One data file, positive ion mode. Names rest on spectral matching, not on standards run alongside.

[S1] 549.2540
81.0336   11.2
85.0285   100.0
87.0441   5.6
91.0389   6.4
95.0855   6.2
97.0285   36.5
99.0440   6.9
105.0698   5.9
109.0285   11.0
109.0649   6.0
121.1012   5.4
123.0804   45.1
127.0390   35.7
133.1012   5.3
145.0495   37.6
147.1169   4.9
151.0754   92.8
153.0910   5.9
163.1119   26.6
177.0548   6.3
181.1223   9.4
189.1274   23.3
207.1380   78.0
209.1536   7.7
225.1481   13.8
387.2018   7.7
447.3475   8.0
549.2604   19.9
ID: Ion formula C25H41O13+; adduct and structure open. Eluted at 8.3 min.
Peak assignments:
  m/z 549.2604 precursor
  m/z 387.2018 C19H31O8+ (loss of C6H10O5)
  m/z 225.1481 C13H21O3+
  m/z 209.1536 C13H21O2+
  m/z 207.1380 C13H19O2+
  m/z 189.1274 C13H17O+
  m/z 181.1223 C11H17O2+
  m/z 177.0548 C10H9O3+
  m/z 163.1119 C11H15O+
  m/z 153.0910 C9H13O2+
  m/z 151.0754 C9H11O2+
  m/z 147.1169 C11H15+
  m/z 145.0495 C6H9O4+
  m/z 133.1012 C10H13+
  m/z 127.0390 C6H7O3+
  m/z 123.0804 C8H11O+
  m/z 121.1012 C9H13+
  m/z 109.0649 C7H9O+
  m/z 109.0285 C6H5O2+
  m/z 105.0698 C8H9+
  m/z 99.0440 C5H7O2+
  m/z 97.0285 C5H5O2+
  m/z 95.0855 C7H11+
  m/z 91.0389 C3H7O3+
  m/z 87.0441 C4H7O2+
  m/z 85.0285 C4H5O2+
  m/z 81.0336 C5H5O+

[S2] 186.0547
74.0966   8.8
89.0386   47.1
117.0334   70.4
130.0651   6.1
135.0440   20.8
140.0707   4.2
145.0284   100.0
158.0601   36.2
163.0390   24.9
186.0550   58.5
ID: Ion formula C11H8NO2+; adduct and structure open. Eluted at 8.7 min.
Peak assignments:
  m/z 186.0550 precursor
  m/z 158.0601 C10H8NO+ (loss of CO)
  m/z 145.0284 C9H5O2+ (loss of C2H3N)
  m/z 130.0651 C9H8N+ (loss of C2O2)
  m/z 117.0334 C8H5O+ (loss of C3H3NO)
  m/z 89.0386 C7H5+ (loss of C4H3NO2)

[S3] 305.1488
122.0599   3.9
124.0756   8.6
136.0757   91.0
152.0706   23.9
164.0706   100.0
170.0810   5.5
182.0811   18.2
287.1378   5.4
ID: Ion formula C16H21N2O4+; adduct and structure open. Class: Pyridines and derivatives. Eluted at 8.8 min.
Peak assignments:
  m/z 287.1378 C16H19N2O3+ (loss of H2O)
  m/z 182.0811 C9H12NO3+ (loss of C7H9NO)
  m/z 170.0810 C8H12NO3+ (loss of C8H9NO)
  m/z 164.0706 C9H10NO2+ (loss of C7H11NO2)
  m/z 152.0706 C8H10NO2+ (loss of C8H11NO2)
  m/z 136.0757 C8H10NO+ (loss of C8H11NO3)
  m/z 124.0756 C7H10NO+ (loss of C9H11NO3)

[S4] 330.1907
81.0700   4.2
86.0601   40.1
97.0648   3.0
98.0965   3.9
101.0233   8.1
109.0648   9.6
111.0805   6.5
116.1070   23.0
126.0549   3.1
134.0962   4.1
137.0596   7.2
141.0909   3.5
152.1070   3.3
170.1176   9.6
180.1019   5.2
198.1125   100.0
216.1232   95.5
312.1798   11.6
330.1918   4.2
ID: Likely formula C16H27NO6 ([M+H]+, ion C16H28NO6+). Eluted at 8.4 min.
Peak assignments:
  m/z 330.1918 precursor
  m/z 312.1798 C16H26NO5+ (loss of H2O)
  m/z 216.1232 C10H18NO4+ (loss of C6H10O2)
  m/z 198.1125 C10H16NO3+ (loss of C6H12O3)
  m/z 180.1019 C10H14NO2+ (loss of C6H14O4)
  m/z 170.1176 C9H16NO2+ (loss of C7H12O4)
  m/z 137.0596 C8H9O2+ (loss of C8H19NO4)
  m/z 134.0962 C9H12N+ (loss of C7H16O6)
  m/z 116.1070 C6H14NO+
  m/z 111.0805 C7H11O+
  m/z 109.0648 C7H9O+
  m/z 101.0233 C4H5O3+
  m/z 86.0601 C4H8NO+
  m/z 81.0700 C6H9+

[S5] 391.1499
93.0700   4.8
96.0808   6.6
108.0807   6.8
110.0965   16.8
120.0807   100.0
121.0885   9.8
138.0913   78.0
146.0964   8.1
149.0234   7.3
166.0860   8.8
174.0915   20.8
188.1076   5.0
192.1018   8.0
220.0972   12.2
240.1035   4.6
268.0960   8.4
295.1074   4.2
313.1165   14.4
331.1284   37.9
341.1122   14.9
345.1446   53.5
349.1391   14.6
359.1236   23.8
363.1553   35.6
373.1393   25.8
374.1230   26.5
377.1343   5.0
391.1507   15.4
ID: Likely formula C19H22N2O7 ([M+H]+, ion C19H23N2O7+). Eluted at 8.5 min.
Peak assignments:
  m/z 391.1507 precursor
  m/z 377.1343 C18H21N2O7+ (loss of CH2)
  m/z 374.1230 C19H20NO7+ (loss of NH3)
  m/z 373.1393 C19H21N2O6+ (loss of H2O)
  m/z 363.1553 C18H23N2O6+ (loss of CO)
  m/z 359.1236 C18H19N2O6+ (loss of CH4O)
  m/z 349.1391 C17H21N2O6+ (loss of C2H2O)
  m/z 345.1446 C18H21N2O5+ (loss of CH2O2)
  m/z 341.1122 C18H17N2O5+ (loss of CH6O2)
  m/z 331.1284 C17H19N2O5+ (loss of C2H4O2)
  m/z 313.1165 C14H19NO7+•
  m/z 295.1074 C17H15N2O3+ (loss of C2H8O4)
  m/z 268.0960 C16H14NO3+ (loss of C3H9NO4)
  m/z 220.0972 C12H14NO3+ (loss of C7H9NO4)
  m/z 192.1018 C11H14NO2+ (loss of C8H9NO5)
  m/z 188.1076 C12H14NO+
  m/z 174.0915 C11H12NO+
  m/z 166.0860 C9H12NO2+
  m/z 149.0234 C8H5O3+
  m/z 146.0964 C10H12N+
  m/z 138.0913 C8H12NO+
  m/z 120.0807 C8H10N+
  m/z 110.0965 C7H12N+
  m/z 108.0807 C7H10N+
  m/z 96.0808 C6H10N+
  m/z 93.0700 C7H9+

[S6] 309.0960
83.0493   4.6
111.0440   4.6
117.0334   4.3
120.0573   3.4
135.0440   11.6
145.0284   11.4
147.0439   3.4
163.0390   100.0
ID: Ion formula C15H17O7+; adduct and structure open. Class: Cinnamic acids and derivatives. Eluted at 8.1 min.
Peak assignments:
  m/z 163.0390 C9H7O3+ (loss of C6H10O4)
  m/z 145.0284 C9H5O2+ (loss of C6H12O5)
  m/z 135.0440 C8H7O2+ (loss of C7H10O5)
  m/z 117.0334 C8H5O+ (loss of C7H12O6)
  m/z 111.0440 C6H7O2+ (loss of C9H10O5)
  m/z 83.0493 C5H7O+

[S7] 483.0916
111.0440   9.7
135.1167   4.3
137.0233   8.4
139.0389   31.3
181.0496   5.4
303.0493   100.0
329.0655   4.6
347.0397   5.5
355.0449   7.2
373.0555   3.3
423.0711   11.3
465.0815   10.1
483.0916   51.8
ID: Ion formula C24H19O11+; adduct and structure open. Eluted at 8.3 min.
Peak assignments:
  m/z 483.0916 precursor
  m/z 465.0815 C24H17O10+ (loss of H2O)
  m/z 423.0711 C22H15O9+ (loss of C2H4O2)
  m/z 355.0449 C18H11O8+ (loss of C6H8O3)
  m/z 347.0397 C16H11O9+ (loss of C8H8O2)
  m/z 329.0655 C17H13O7+ (loss of C7H6O4)
  m/z 303.0493 C15H11O7+ (loss of C9H8O4)
  m/z 181.0496 C9H9O4+
  m/z 139.0389 C7H7O3+
  m/z 137.0233 C7H5O3+
  m/z 111.0440 C6H7O2+

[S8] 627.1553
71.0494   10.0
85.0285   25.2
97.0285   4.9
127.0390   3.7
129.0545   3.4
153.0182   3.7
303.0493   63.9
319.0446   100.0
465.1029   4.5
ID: Likely formula C27H30O17 ([M+H]+, ion C27H31O17+). Eluted at 8.3 min.
Peak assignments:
  m/z 465.1029 C21H21O12+ (loss of C6H10O5)
  m/z 319.0446 C15H11O8+
  m/z 303.0493 C15H11O7+
  m/z 97.0285 C5H5O2+
  m/z 85.0285 C4H5O2+
  m/z 71.0494 C4H7O+

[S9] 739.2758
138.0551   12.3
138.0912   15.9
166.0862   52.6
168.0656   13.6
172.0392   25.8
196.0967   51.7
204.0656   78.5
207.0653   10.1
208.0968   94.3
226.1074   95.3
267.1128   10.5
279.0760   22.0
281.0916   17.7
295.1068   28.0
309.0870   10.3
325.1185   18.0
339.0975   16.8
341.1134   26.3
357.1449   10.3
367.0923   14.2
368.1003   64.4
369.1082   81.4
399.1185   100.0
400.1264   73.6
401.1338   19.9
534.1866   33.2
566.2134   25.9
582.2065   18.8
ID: Level 4: C22H51N4O21S+. Eluted at 8.9 min.
Peak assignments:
  m/z 582.2065 C20H40NO16S+ (loss of C2H11N3O5)
  m/z 566.2134 C20H40NO15S+ (loss of C2H11N3O6)
  m/z 534.1866 C19H36NO14S+
  m/z 400.1264 C14H26NO10S+
  m/z 368.1003 C13H22NO9S+
  m/z 226.1074 C11H16NO4+
  m/z 208.0968 C11H14NO3+
  m/z 207.0653 C11H11O4+
  m/z 204.0656 C11H10NO3+
  m/z 196.0967 C10H14NO3+
  m/z 168.0656 C8H10NO3+
  m/z 166.0862 C9H12NO2+
  m/z 138.0912 C8H12NO+
  m/z 138.0551 C7H8NO2+

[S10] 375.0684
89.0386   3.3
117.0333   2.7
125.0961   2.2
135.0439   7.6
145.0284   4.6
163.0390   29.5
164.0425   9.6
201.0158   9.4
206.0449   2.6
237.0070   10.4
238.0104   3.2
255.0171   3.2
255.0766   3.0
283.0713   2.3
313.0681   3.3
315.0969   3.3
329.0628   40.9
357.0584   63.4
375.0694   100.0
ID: Likely formula C16H16O9 ([M+Na]+, ion C16H16NaO9+). Eluted at 9.0 min.
Peak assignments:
  m/z 375.0694 precursor
  m/z 357.0584 C16H14NaO8+ (loss of H2O)
  m/z 329.0628 C15H14NaO7+ (loss of CH2O2)
  m/z 313.0681 C15H14NaO6+ (loss of CH2O3)
  m/z 201.0158 C9H6NaO4+ (loss of C7H10O5)
  m/z 163.0390 C9H7O3+
  m/z 145.0284 C9H5O2+
  m/z 135.0439 C8H7O2+
  m/z 117.0333 C8H5O+
  m/z 89.0386 C7H5+

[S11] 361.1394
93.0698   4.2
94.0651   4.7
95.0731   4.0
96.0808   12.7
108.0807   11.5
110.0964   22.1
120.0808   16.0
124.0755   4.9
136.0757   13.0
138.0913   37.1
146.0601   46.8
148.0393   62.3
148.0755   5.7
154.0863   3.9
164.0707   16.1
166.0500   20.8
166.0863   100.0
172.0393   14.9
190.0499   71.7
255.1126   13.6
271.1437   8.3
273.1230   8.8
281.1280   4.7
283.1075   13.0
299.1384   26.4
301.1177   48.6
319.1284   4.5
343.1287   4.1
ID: Likely formula C18H20N2O6 ([M+H]+, ion C18H21N2O6+). Eluted at 8.9 min.
Peak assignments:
  m/z 343.1287 C18H19N2O5+ (loss of H2O)
  m/z 319.1284 C16H19N2O5+ (loss of C2H2O)
  m/z 301.1177 C16H17N2O4+ (loss of C2H4O2)
  m/z 299.1384 C17H19N2O3+ (loss of CH2O3)
  m/z 283.1075 C16H15N2O3+ (loss of C2H6O3)
  m/z 281.1280 C17H17N2O2+ (loss of CH4O4)
  m/z 273.1230 C15H17N2O3+ (loss of C3H4O3)
  m/z 271.1437 C16H19N2O2+ (loss of C2H2O4)
  m/z 255.1126 C15H15N2O2+ (loss of C3H6O4)
  m/z 190.0499 C10H8NO3+ (loss of C8H13NO3)
  m/z 172.0393 C10H6NO2+ (loss of C8H15NO4)
  m/z 166.0863 C9H12NO2+ (loss of C9H9NO4)
  m/z 166.0500 C8H8NO3+ (loss of C10H13NO3)
  m/z 164.0707 C9H10NO2+ (loss of C9H11NO4)
  m/z 148.0755 C9H10NO+
  m/z 148.0393 C8H6NO2+
  m/z 146.0601 C9H8NO+
  m/z 138.0913 C8H12NO+
  m/z 136.0757 C8H10NO+
  m/z 124.0755 C7H10NO+
  m/z 120.0808 C8H10N+
  m/z 110.0964 C7H12N+
  m/z 108.0807 C7H10N+
  m/z 96.0808 C6H10N+
  m/z 94.0651 C6H8N+
  m/z 93.0698 C7H9+

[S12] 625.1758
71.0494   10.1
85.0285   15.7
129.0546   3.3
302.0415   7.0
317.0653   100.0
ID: isorhamnetin-3-O-rutinoside, C28H32O16, [M+H]+, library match (level 2). SMILES COc1cc(-c2oc3cc(O)cc(O)c3c(=O)c2OC2OC(COC3OC(C)C(O)C(O)C3O)C(O)C(O)C2O)ccc1O The isomer COc1cc(-c2oc3cc(O)cc(O)c3c(=O)c2OCC2OC(OC3OC(C)C(O)C(O)C3O)C(O)C(O)C2O)ccc1O fits about as well. Eluted at 8.7 min.
Peak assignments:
  m/z 317.0653 C16H13O7+
  m/z 129.0546 C6H9O3+
  m/z 85.0285 C4H5O2+
  m/z 71.0494 C4H7O+

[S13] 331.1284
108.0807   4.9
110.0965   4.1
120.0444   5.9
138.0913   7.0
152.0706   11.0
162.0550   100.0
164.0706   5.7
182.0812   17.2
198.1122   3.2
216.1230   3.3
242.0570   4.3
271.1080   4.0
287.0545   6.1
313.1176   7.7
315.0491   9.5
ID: Likely formula C17H18N2O5 ([M+H]+, ion C17H19N2O5+). Eluted at 8.4 min.
Peak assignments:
  m/z 313.1176 C17H17N2O4+ (loss of H2O)
  m/z 271.1080 C15H15N2O3+ (loss of C2H4O2)
  m/z 182.0812 C9H12NO3+ (loss of C8H7NO2)
  m/z 164.0706 C9H10NO2+ (loss of C8H9NO3)
  m/z 162.0550 C9H8NO2+ (loss of C8H11NO3)
  m/z 152.0706 C8H10NO2+ (loss of C9H9NO3)
  m/z 138.0913 C8H12NO+ (loss of C9H7NO4)
  m/z 120.0444 C7H6NO+
  m/z 110.0965 C7H12N+
  m/z 108.0807 C7H10N+

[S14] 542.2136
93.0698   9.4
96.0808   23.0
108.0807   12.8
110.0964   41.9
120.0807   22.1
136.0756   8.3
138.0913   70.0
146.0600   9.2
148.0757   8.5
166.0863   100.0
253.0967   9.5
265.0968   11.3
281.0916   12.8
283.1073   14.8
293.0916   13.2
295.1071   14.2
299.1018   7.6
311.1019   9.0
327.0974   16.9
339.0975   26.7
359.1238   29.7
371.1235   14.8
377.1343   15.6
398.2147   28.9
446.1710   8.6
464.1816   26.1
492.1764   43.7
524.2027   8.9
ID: Likely formula C27H31N3O9 ([M+H]+, ion C27H32N3O9+). Eluted at 8.9 min.
Peak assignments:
  m/z 524.2027 C27H30N3O8+ (loss of H2O)
  m/z 492.1764 C26H26N3O7+ (loss of CH6O2)
  m/z 464.1816 C25H26N3O6+ (loss of C2H6O3)
  m/z 446.1710 C25H24N3O5+ (loss of C2H8O4)
  m/z 377.1343 C18H21N2O7+ (loss of C9H11NO2)
  m/z 371.1235 C19H19N2O6+ (loss of C8H13NO3)
  m/z 359.1238 C18H19N2O6+ (loss of C9H13NO3)
  m/z 339.0975 C18H15N2O5+
  m/z 327.0974 C17H15N2O5+
  m/z 311.1019 C17H15N2O4+
  m/z 299.1018 C16H15N2O4+
  m/z 295.1071 C17H15N2O3+
  m/z 293.0916 C17H13N2O3+
  m/z 283.1073 C16H15N2O3+
  m/z 281.0916 C16H13N2O3+
  m/z 265.0968 C16H13N2O2+
  m/z 253.0967 C15H13N2O2+
  m/z 166.0863 C9H12NO2+
  m/z 148.0757 C9H10NO+
  m/z 146.0600 C9H8NO+
  m/z 138.0913 C8H12NO+
  m/z 136.0756 C8H10NO+
  m/z 120.0807 C8H10N+
  m/z 110.0964 C7H12N+
  m/z 108.0807 C7H10N+
  m/z 96.0808 C6H10N+
  m/z 93.0698 C7H9+

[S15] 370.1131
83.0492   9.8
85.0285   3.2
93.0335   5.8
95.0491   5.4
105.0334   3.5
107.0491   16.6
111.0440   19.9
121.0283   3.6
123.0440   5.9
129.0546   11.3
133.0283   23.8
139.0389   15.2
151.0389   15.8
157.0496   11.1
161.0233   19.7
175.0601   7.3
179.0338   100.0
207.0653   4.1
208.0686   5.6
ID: Ion formula C16H20NO9+; adduct and structure open. Eluted at 9.0 min.
Peak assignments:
  m/z 207.0653 C11H11O4+ (loss of C5H9NO5)
  m/z 179.0338 C9H7O4+ (loss of C7H13NO5)
  m/z 175.0601 C7H11O5+ (loss of C9H9NO4)
  m/z 161.0233 C9H5O3+
  m/z 157.0496 C7H9O4+
  m/z 151.0389 C8H7O3+
  m/z 139.0389 C7H7O3+
  m/z 133.0283 C8H5O2+
  m/z 129.0546 C6H9O3+
  m/z 123.0440 C7H7O2+
  m/z 111.0440 C6H7O2+
  m/z 107.0491 C7H7O+
  m/z 95.0491 C6H7O+
  m/z 93.0335 C6H5O+
  m/z 83.0492 C5H7O+

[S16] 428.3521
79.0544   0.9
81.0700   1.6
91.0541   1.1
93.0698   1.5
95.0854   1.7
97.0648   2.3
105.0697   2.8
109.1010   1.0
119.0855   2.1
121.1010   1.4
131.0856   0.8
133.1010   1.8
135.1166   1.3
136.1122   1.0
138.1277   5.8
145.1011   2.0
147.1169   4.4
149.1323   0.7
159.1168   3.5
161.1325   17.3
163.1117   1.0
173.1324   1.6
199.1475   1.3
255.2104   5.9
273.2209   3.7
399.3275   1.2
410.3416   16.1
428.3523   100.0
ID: Likely formula C28H45NO2 ([M+H]+, ion C28H46NO2+). Eluted at 8.4 min.
Peak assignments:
  m/z 428.3523 precursor
  m/z 410.3416 C28H44NO+ (loss of H2O)
  m/z 273.2209 C19H29O+ (loss of C9H17NO)
  m/z 255.2104 C19H27+ (loss of C9H19NO2)
  m/z 199.1475 C15H19+
  m/z 173.1324 C13H17+
  m/z 163.1117 C11H15O+
  m/z 161.1325 C12H17+
  m/z 159.1168 C12H15+
  m/z 149.1323 C11H17+
  m/z 147.1169 C11H15+
  m/z 145.1011 C11H13+
  m/z 138.1277 C9H16N+
  m/z 136.1122 C9H14N+
  m/z 135.1166 C10H15+
  m/z 133.1010 C10H13+
  m/z 131.0856 C10H11+
  m/z 121.1010 C9H13+
  m/z 119.0855 C9H11+
  m/z 109.1010 C8H13+
  m/z 105.0697 C8H9+
  m/z 97.0648 C6H9O+
  m/z 95.0854 C7H11+
  m/z 93.0698 C7H9+
  m/z 91.0541 C7H7+
  m/z 81.0700 C6H9+
  m/z 79.0544 C6H7+

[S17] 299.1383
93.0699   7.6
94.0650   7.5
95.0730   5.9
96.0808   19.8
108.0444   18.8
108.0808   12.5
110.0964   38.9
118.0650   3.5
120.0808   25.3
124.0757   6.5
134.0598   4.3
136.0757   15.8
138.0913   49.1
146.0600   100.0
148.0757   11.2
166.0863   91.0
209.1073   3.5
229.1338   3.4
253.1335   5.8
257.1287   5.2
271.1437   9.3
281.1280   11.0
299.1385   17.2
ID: Ion formula C17H19N2O3+; adduct and structure open. Eluted at 8.9 min.
Peak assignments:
  m/z 299.1385 precursor
  m/z 281.1280 C17H17N2O2+ (loss of H2O)
  m/z 271.1437 C16H19N2O2+ (loss of CO)
  m/z 257.1287 C15H17N2O2+ (loss of C2H2O)
  m/z 253.1335 C16H17N2O+ (loss of CH2O2)
  m/z 166.0863 C9H12NO2+ (loss of C8H7NO)
  m/z 148.0757 C9H10NO+ (loss of C8H9NO2)
  m/z 146.0600 C9H8NO+ (loss of C8H11NO2)
  m/z 138.0913 C8H12NO+ (loss of C9H7NO2)
  m/z 136.0757 C8H10NO+ (loss of C9H9NO2)
  m/z 134.0598 C8H8NO+ (loss of C9H11NO2)
  m/z 124.0757 C7H10NO+ (loss of C10H9NO2)
  m/z 120.0808 C8H10N+ (loss of C9H9NO3)
  m/z 110.0964 C7H12N+ (loss of C10H7NO3)
  m/z 108.0808 C7H10N+ (loss of C10H9NO3)
  m/z 108.0444 C6H6NO+ (loss of C11H13NO2)
  m/z 96.0808 C6H10N+
  m/z 94.0650 C6H8N+
  m/z 93.0699 C7H9+

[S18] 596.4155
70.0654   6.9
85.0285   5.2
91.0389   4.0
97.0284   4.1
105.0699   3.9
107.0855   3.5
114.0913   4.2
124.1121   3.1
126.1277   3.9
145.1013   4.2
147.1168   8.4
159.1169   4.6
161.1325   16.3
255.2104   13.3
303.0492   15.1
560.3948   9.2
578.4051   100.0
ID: Likely formula C33H57NO8 ([M+H]+, ion C33H58NO8+). Class: Steroids and steroid derivatives. Eluted at 8.4 min.
Structure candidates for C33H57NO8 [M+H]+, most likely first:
  Jurubin, CC(CCC1(O)OC2CC3C4CCC5CC(N)CCC5(C)C4CCC3(C)C2C1C)COC1OC(CO)C(O)C(O)C1O, p=14%
  CC1CCC2(NC1)OC1CC3C4CCC5CC(OC(O)C(O)C(O)C(O)C(O)CO)CCC5(C)C4CCC3(C)C1C2C (in silico), p=9%
  none of these, p=77%
Peak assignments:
  m/z 578.4051 C33H56NO7+ (loss of H2O)
  m/z 560.3948 C33H54NO6+ (loss of 2 H2O)
  m/z 255.2104 C19H27+
  m/z 161.1325 C12H17+
  m/z 159.1169 C12H15+
  m/z 147.1168 C11H15+
  m/z 145.1013 C11H13+
  m/z 114.0913 C6H12NO+
  m/z 97.0284 C5H5O2+
  m/z 85.0285 C4H5O2+
  m/z 70.0654 C4H8N+

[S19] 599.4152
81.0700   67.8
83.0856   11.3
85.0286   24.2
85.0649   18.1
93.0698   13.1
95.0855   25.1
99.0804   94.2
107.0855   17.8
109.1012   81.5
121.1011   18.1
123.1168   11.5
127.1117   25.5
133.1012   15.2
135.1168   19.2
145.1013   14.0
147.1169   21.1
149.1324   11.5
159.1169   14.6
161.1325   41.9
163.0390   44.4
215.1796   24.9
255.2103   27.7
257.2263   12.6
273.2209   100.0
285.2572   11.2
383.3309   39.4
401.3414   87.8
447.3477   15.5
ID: Likely formula C33H58O9 ([M+H]+, ion C33H59O9+). Eluted at 8.8 min.
Structure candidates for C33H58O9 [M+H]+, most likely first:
  CC(CCC(O)C(C)C1C(O)CC2C3CCC4CC(O)CCC4(C)C3CCC21C)COC1OC(CO)C(O)C(O)C1O (in silico), p=12%
  none of these, p=88%
Peak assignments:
  m/z 447.3477 C28H47O4+ (loss of C5H12O5)
  m/z 401.3414 C27H45O2+ (loss of C6H14O7)
  m/z 285.2572 C21H33+
  m/z 273.2209 C19H29O+
  m/z 257.2263 C19H29+
  m/z 255.2103 C19H27+
  m/z 215.1796 C16H23+
  m/z 163.0390 C9H7O3+
  m/z 161.1325 C12H17+
  m/z 159.1169 C12H15+
  m/z 149.1324 C11H17+
  m/z 147.1169 C11H15+
  m/z 145.1013 C11H13+
  m/z 135.1168 C10H15+
  m/z 133.1012 C10H13+
  m/z 127.1117 C8H15O+
  m/z 123.1168 C9H15+
  m/z 121.1011 C9H13+
  m/z 109.1012 C8H13+
  m/z 107.0855 C8H11+
  m/z 99.0804 C6H11O+
  m/z 95.0855 C7H11+
  m/z 93.0698 C7H9+
  m/z 85.0649 C5H9O+
  m/z 85.0286 C4H5O2+
  m/z 83.0856 C6H11+
  m/z 81.0700 C6H9+

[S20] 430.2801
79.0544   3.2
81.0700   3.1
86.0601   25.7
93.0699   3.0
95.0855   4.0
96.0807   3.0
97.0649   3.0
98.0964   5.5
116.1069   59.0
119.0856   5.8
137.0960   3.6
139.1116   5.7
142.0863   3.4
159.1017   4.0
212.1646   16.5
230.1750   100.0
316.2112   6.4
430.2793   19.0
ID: Ion formula C22H40NO7+; adduct and structure open. Eluted at 8.9 min.
Peak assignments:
  m/z 430.2793 precursor
  m/z 316.2112 C16H30NO5+ (loss of C6H10O2)
  m/z 230.1750 C12H24NO3+
  m/z 212.1646 C12H22NO2+
  m/z 159.1017 C8H15O3+
  m/z 139.1116 C9H15O+
  m/z 119.0856 C9H11+
  m/z 116.1069 C6H14NO+
  m/z 98.0964 C6H12N+
  m/z 95.0855 C7H11+
  m/z 86.0601 C4H8NO+

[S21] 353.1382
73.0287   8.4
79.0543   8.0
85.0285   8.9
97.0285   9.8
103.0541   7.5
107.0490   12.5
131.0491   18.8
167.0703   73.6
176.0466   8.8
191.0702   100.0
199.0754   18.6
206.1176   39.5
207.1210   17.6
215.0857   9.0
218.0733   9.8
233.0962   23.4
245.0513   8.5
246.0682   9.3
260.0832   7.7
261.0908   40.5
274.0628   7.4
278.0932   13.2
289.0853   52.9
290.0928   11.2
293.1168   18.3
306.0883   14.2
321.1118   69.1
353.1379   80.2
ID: Ion formula C21H21O5+; adduct and structure open. Eluted at 8.5 min.
Peak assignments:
  m/z 353.1379 precursor
  m/z 321.1118 C20H17O4+ (loss of CH4O)
  m/z 306.0883 C19H14O4+•
  m/z 293.1168 C19H17O3+ (loss of C2H4O2)
  m/z 290.0928 C19H14O3+•
  m/z 289.0853 C19H13O3+ (loss of C2H8O2)
  m/z 278.0932 C18H14O3+•
  m/z 261.0908 C18H13O2+ (loss of C3H8O3)
  m/z 233.0962 C17H13O+ (loss of C4H8O4)
  m/z 215.0857 C17H11+ (loss of C4H10O5)
  m/z 199.0754 C13H11O2+ (loss of C8H10O3)
  m/z 191.0702 C11H11O3+ (loss of C10H10O2)
  m/z 167.0703 C9H11O3+ (loss of C12H10O2)
  m/z 131.0491 C9H7O+
  m/z 107.0490 C7H7O+
  m/z 103.0541 C8H7+
  m/z 97.0285 C5H5O2+
  m/z 85.0285 C4H5O2+
  m/z 79.0543 C6H7+
  m/z 73.0287 C3H5O2+

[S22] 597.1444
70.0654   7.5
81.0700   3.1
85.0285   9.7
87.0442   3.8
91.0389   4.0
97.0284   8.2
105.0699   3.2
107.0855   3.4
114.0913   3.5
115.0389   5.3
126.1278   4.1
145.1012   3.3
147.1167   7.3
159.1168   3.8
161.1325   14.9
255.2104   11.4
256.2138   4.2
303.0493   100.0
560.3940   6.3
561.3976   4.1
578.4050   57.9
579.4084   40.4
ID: Ion formula C26H29O16+; adduct and structure open. Class: Flavonoids. Eluted at 8.3 min.
Peak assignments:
  m/z 303.0493 C15H11O7+
  m/z 161.1325 C12H17+
  m/z 147.1167 C11H15+
  m/z 115.0389 C5H7O3+
  m/z 97.0284 C5H5O2+
  m/z 91.0389 C3H7O3+
  m/z 85.0285 C4H5O2+

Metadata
Source: Solanum lycopersicum
Mass spectrometer: Q Exactive
Preparation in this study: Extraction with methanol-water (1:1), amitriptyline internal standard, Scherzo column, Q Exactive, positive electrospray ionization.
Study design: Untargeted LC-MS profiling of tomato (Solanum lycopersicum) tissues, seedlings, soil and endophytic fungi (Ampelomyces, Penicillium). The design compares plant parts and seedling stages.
Time: 3 days post planting
Extract: methanol-water (1:1)
Method: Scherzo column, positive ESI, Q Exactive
Material: Seedling
Data set: Tomato Endophyte Positive Mode
Accession: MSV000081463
